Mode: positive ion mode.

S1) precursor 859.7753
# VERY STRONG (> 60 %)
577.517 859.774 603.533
Ion C55H103O6+, likely [M+H]+ of C55H102O6; structure open. Likely class: Glycerolipids. RT = 637 s.
Peak assignments: m/z 577.517 C37H69O4+; m/z 603.533 C39H71O4+; m/z 859.774 C55H103O6+ (precursor)

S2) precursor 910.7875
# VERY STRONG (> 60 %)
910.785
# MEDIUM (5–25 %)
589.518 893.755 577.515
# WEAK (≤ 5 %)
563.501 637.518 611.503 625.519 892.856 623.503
Lipid: TG 55:6 (C58H100O6, [M+NH4]+). Only the total of carbons and double bonds is known. RT = 616 s.
Peak assignments: m/z 563.501 C36H67O4+; m/z 577.515 C37H69O4+; m/z 589.518 C38H69O4+; m/z 611.503 C40H67O4+; m/z 623.503 C41H67O4+; m/z 625.519 C41H69O4+; m/z 637.518 C42H69O4+; m/z 893.755 C58H101O6+ (loss of NH3); m/z 910.785 C58H104NO6+ (precursor)

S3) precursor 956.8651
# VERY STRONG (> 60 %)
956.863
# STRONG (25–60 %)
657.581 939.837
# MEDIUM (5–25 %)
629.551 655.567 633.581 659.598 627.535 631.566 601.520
Level 3: TG 58:4 | C61H110O6 | [M+NH4]+. Only the total of carbons and double bonds is known. RT = 656 s.
Peak assignments: m/z 601.520 C39H69O4+; m/z 627.535 C41H71O4+; m/z 629.551 C41H73O4+; m/z 631.566 C41H75O4+; m/z 633.581 C41H77O4+; m/z 655.567 C43H75O4+; m/z 657.581 C43H77O4+; m/z 659.598 C43H79O4+; m/z 939.837 C61H111O6+ (loss of NH3); m/z 956.863 C61H114NO6+ (precursor)

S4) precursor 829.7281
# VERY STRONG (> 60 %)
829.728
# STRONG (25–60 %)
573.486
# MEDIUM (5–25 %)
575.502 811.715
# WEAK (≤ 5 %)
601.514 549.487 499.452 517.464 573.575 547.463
Ion C53H97O6+, likely [M+H]+ of C53H96O6; structure open. RT = 608 s.
Peak assignments: m/z 499.452 C34H59O2+; m/z 517.464 C34H61O3+; m/z 549.487 C35H65O4+; m/z 573.486 C37H65O4+; m/z 575.502 C37H67O4+; m/z 601.514 C39H69O4+; m/z 811.715 C53H95O5+ (loss of H2O); m/z 829.728 C53H97O6+ (precursor)

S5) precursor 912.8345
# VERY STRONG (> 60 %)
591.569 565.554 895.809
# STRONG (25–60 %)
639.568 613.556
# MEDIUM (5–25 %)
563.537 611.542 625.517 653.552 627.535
Ion C59H110NO5+, likely [M+NH4]+ of C59H106O5; structure open. Likely class: Glycerolipids. RT = 655 s.
Peak assignments: m/z 563.537 C37H71O3+; m/z 565.554 C37H73O3+; m/z 591.569 C39H75O3+; m/z 611.542 C41H71O3+; m/z 613.556 C41H73O3+; m/z 627.535 C41H71O4+; m/z 639.568 C43H75O3+; m/z 895.809 C59H107O5+ (loss of NH3)

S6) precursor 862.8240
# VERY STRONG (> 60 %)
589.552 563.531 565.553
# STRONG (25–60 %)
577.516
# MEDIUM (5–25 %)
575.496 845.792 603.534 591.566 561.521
Ion formula C55H108NO5+; adduct and structure open. RT = 657 s.
Peak assignments: m/z 561.521 C37H69O3+; m/z 565.553 C37H73O3+; m/z 577.516 C37H69O4+; m/z 589.552 C39H73O3+; m/z 845.792 C55H105O5+ (loss of NH3)

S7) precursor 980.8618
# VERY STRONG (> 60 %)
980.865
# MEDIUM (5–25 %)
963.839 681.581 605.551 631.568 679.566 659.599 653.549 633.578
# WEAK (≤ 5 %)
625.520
Ion formula C63H114NO6+; adduct and structure open. Likely class: Glycerolipids. RT = 648 s.
Peak assignments: m/z 605.551 C39H73O4+; m/z 625.520 C41H69O4+; m/z 631.568 C41H75O4+; m/z 633.578 C41H77O4+; m/z 653.549 C43H73O4+; m/z 679.566 C45H75O4+; m/z 681.581 C45H77O4+; m/z 963.839 C63H111O6+ (loss of NH3); m/z 980.865 C63H114NO6+ (precursor)

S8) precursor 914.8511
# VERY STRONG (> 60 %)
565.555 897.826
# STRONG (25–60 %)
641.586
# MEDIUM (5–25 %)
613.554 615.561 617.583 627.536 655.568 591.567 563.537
Ion formula C59H112NO5+; adduct and structure open. RT = 663 s.
Peak assignments: m/z 563.537 C37H71O3+; m/z 565.555 C37H73O3+; m/z 591.567 C39H75O3+; m/z 613.554 C41H73O3+; m/z 615.561 C40H73NO3+•; m/z 617.583 C41H77O3+; m/z 641.586 C43H77O3+; m/z 897.826 C59H109O5+ (loss of NH3)

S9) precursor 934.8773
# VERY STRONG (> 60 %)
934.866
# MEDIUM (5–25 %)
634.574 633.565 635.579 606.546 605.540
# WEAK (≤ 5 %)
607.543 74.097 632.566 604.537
Ion formula C59H116NO6+; adduct and structure open. RT = 645 s.
Peak assignments: m/z 605.540 C38H71NO4+•; m/z 606.546 C38H72NO4+; m/z 633.565 C40H75NO4+•; m/z 634.574 C40H76NO4+

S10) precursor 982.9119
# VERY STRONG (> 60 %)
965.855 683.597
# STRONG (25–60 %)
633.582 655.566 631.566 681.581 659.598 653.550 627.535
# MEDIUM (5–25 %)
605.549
Unknown. RT = 656 s

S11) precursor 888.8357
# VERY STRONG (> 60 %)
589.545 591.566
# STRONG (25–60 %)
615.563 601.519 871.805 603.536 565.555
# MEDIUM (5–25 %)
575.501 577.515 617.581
Ion formula C57H110NO5+; adduct and structure open. RT = 660 s.
Peak assignments: m/z 565.555 C37H73O3+; m/z 575.501 C37H67O4+; m/z 577.515 C37H69O4+; m/z 589.545 C38H71NO3+•; m/z 591.566 C39H75O3+; m/z 603.536 C39H71O4+; m/z 871.805 C57H107O5+ (loss of NH3)

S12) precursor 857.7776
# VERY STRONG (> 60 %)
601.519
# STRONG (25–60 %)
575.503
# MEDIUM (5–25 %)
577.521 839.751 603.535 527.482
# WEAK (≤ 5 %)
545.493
No confident match or formula. RT = 624 s

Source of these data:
Organism: Mus musculus
Sample: medium: high fat diet for 10 weeks; material: liver; genotype: wild type; method: QTOF positive mode
Project: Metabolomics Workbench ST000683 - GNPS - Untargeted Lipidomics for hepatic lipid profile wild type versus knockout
Tags: Metabolomics Workbench, ST000683, MS analysis
